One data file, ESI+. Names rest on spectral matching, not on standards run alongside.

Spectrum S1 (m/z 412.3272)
91.0540 (2)
119.0859 (100) <C9H11+>
129.0552 (5) <C6H9O3+>
133.0858 (7) <C6H13O3+>
135.0803 (13) <C9H11O+>
281.1402 (3)
395.3005 (19) <C20H43O7+ (loss of NH3)>
396.3034 (5)
412.3280 (9) <precursor>
Annotation: C20H46NO7+; most likely C20H42O7 as [M+NH4]+. No structure assigned. Likely class: Organooxygen compounds. Estimated probability 0.96. tR 5.5 min.
Chance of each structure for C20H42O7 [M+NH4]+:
- CCCCCCCCOCCOCCOCCOCCOCCOCCO 0.47
- none of these 0.53

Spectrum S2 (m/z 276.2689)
91.0534 (15) <C7H7+>
92.0565 (2)
95.0823 (1)
99.0798 (2)
117.0878 (1)
121.1058 (1)
184.2058 (16) <C12H26N+ (loss of C7H8)>
185.2080 (2)
215.1842 (1)
276.2694 (100) <precursor>
Annotation: Composition C19H34N+; not identified further. Likely class: Benzene and substituted derivatives. Estimated probability 0.98. tR 5.5 min.

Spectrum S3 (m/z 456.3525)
89.0603 (21) <C4H9O2+>
113.1324 (8) <C8H17+>
125.0960 (8) <C8H13O+>
133.0861 (32) <C6H13O3+>
177.1144 (24) <C11H15NO+•>
193.1621 (8)
201.1844 (9) <C12H25O2+>
439.3269 (100) <C22H47O8+ (loss of NH3)>
440.3320 (38)
456.3524 (95) <precursor>
Annotation: Composition C22H50NO8+; not identified further. Likely class: Organooxygen compounds. Estimated probability 0.99. tR 5.5 min.

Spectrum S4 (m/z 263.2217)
89.0599 (55)
90.0616 (24)
107.0676 (17)
133.0860 (26)
151.0964 (100) <C6H15O4+>
152.0982 (10)
161.0442 (14)
201.1820 (19)
247.2084 (10)
263.2190 (36) <precursor>
Annotation: C14H31O4+; most likely C14H30O4 as [M+H]+. No structure assigned. Estimated probability 0.91. tR 5.5 min.
Chance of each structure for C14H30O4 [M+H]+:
- 2-[2-(2-octoxyethoxy)ethoxy]ethanol, CCCCCCCCOCCOCCOCCO 0.38
- 2-[2-[2-(2-ethylhexoxy)ethoxy]ethoxy]ethanol, CCCCC(CC)COCCOCCOCCO 0.06
- none of these 0.56

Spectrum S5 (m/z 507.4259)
89.0600 (39)
97.1021 (11) <C7H13+>
133.0868 (60)
155.1820 (9)
177.1110 (37)
283.1765 (40) <C12H27O7+>
284.1820 (11)
313.3083 (12) <C20H41O2+>
357.3328 (18)
507.4249 (100) <precursor>
Annotation: C28H59O7+; most likely C28H58O7 as [M+H]+. No structure assigned. Likely class: Organooxygen compounds. Estimated probability 0.92. tR 8.3 min.
Chance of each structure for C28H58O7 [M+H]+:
- CCCCCCCCCCCCCCCCOCCOCCOCCOCCOCCOCCO 0.38
- none of these 0.62

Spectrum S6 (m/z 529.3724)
89.0593 (27)
121.0648 (19) <C8H9O+>
133.0861 (72)
165.0913 (14) <C10H13O2+>
177.1130 (30)
221.1384 (13)
247.2047 (40) <C17H27O+>
291.2301 (37) <C19H31O2+>
403.2328 (40) <C20H35O8+>
529.3744 (100) <precursor>
Annotation: C29H53O8+; most likely C29H52O8 as [M+H]+. No structure assigned. Estimated probability 0.91. tR 6.7 min.
Chance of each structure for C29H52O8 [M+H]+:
- CCCCCCC(C)(C)c1ccc(OCCOCCOCCOCCOCCOCCOCCO)cc1 0.09
- CCCCCCCCCc1ccc(OCCOCCOCCOCCOCCOCCOCCO)cc1 0.08
- none of these 0.83

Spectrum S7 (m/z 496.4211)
89.0594 (30)
117.0896 (6)
133.0859 (37)
177.1123 (9)
283.1758 (12) <C12H27O7+>
479.3952 (100) <C26H55O7+ (loss of NH3)>
480.3970 (30)
481.3987 (8)
494.5670 (17)
496.4216 (72) <precursor>
Annotation: C26H58NO7+; most likely C26H54O7 as [M+NH4]+. No structure assigned. Likely class: Organooxygen compounds. Estimated probability 0.93. tR 7.7 min.
Chance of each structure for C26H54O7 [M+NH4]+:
- 3,6,9,12,15,18-Hexaoxadotriacontan-1-ol, CCCCCCCCCCCCCCOCCOCCOCCOCCOCCOCCO 0.52
- none of these 0.48

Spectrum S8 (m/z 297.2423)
95.0848 (34) <C7H11+>
109.1018 (23) <C8H13+>
123.1170 (19) <C9H15+>
149.1303 (17)
169.1220 (14) <C10H17O2+>
251.2387 (14)
277.2225 (15)
279.2313 (100) <C18H31O2+ (loss of H2O)>
280.2332 (20)
297.2402 (22) <precursor>
Annotation: Composition C18H33O3+; not identified further. Estimated probability 1.00. tR 6.6 min.

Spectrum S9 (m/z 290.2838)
87.0458 (2)
89.0592 (2)
91.0536 (19) <C7H7+>
92.0573 (3)
133.0877 (2)
147.1169 (2) <C11H15+>
151.0947 (3)
198.2217 (23) <C13H28N+ (loss of C7H8)>
199.2229 (8)
290.2844 (100) <precursor>
Annotation: Composition C20H36N+; not identified further. Likely class: Benzene and substituted derivatives. Estimated probability 0.93. tR 5.7 min.

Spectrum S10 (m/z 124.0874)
83.0593 (1) <C4H7N2+ (loss of C2H3N)>
97.0740 (1)
105.9536 (1)
107.0596 (1) <C6H7N2+ (loss of NH3)>
124.0874 (100) <precursor>
Annotation: Composition C6H10N3+; not identified further. Estimated probability 1.00. tR 9.5 min.

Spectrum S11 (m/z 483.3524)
89.0602 (44) <C4H9O2+>
99.0452 (13)
133.0868 (52) <C6H13O3+>
157.1591 (21) <C10H21O+>
177.1113 (32) <C8H17O4+>
201.1856 (27) <C12H25O2+>
221.1364 (16)
245.2113 (28) <C14H29O3+>
371.2269 (29) <C16H35O9+>
483.3514 (100) <precursor>
Annotation: C24H51O9+; most likely C24H50O9 as [M+H]+. No structure assigned. Estimated probability 0.93. tR 5.6 min.
Chance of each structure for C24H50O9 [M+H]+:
- CCCCCCCCOCCOCCOCCOCCOCCOCCOCCOCCO 0.26
- none of these 0.74

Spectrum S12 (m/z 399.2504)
101.0961 (16) <C6H13O+>
125.0012 (7)
143.0095 (7) <C2H8O5P+>
199.0726 (57) <C6H16O5P+>
200.0774 (5)
201.0760 (7)
243.1011 (9)
299.1614 (89) <C12H28O6P+>
300.1648 (19)
399.2503 (100) <precursor>
Annotation: Formula C18H39O7P, ion [M+H]+. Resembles Tri(butoxyethyl)phosphate (CCCCOCCOP(=O)(OCCOCCCC)OCCOCCCC) but not peak for peak; possibly an isomer. Class: Organic acids and derivatives / Organic phosphoric acids and derivatives. tR 6.5 min.

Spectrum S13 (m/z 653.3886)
91.0535 (11) <C7H7+>
159.0116 (6) <C6H7O3S+>
185.0256 (9) <C8H9O3S+>
304.2988 (11)
309.1887 (25) <C18H29O2S+>
327.1990 (100) <C18H31O3S+>
328.2013 (22)
345.2095 (80) <C18H33O4S+>
346.2135 (25)
347.2083 (8) <C18H35O2S2+>
Annotation: Composition C36H61O6S2+; not identified further. Likely class: Benzene and substituted derivatives. Estimated probability 0.95. tR 6.1 min.

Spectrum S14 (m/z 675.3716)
165.0553 (11) <C9H9O3+>
217.1224 (13) <C14H17O2+>
227.1278 (15) <C12H19O4+>
349.1819 (100)
350.1879 (20)
367.1942 (28) <C20H31O4S+>
389.2469 (12)
469.3292 (13)
661.3976 (11)
673.3845 (10)
Annotation: Composition C36H60NaO6S2+; not identified further. This ion alone may not settle the call. Estimated probability 0.91. tR 6.1 min.

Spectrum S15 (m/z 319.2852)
85.1007 (9) <C6H13+>
89.0598 (72)
99.1178 (5) <C7H15+>
107.0695 (6) <C4H11O3+>
113.1318 (7) <C8H17+>
133.0871 (29)
151.0974 (100) <C6H15O4+>
152.1001 (7)
169.1956 (8)
319.2852 (64) <precursor>
Annotation: Triethylene Glycol Monododecyl Ether, C18H38O4, [M+H]+, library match (level 2). SMILES CCCCCCCCCCCCOCCOCCOCCO Chain, branch and double-bond positions are not determined. tR 7.0 min.

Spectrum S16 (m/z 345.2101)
91.0539 (31) <C7H7+>
119.0851 (11) <C9H11+>
159.0160 (21)
251.2080 (8)
327.0815 (8)
327.1993 (100) <C18H31O3S+ (loss of H2O)>
328.2014 (17)
329.2055 (12)
343.3764 (14)
345.2097 (75) <precursor>
Annotation: Composition C18H33O4S+; not identified further. May be an in-source fragment. Estimated probability 0.91. tR 6.1 min.

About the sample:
Listed for the study as a whole: Homo sapiens, environmental samples
Instrument: maXis
Preparation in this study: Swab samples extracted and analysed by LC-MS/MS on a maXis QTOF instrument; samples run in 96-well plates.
Sample: material: house floor surface
Project: Amazon skin and environmental samples
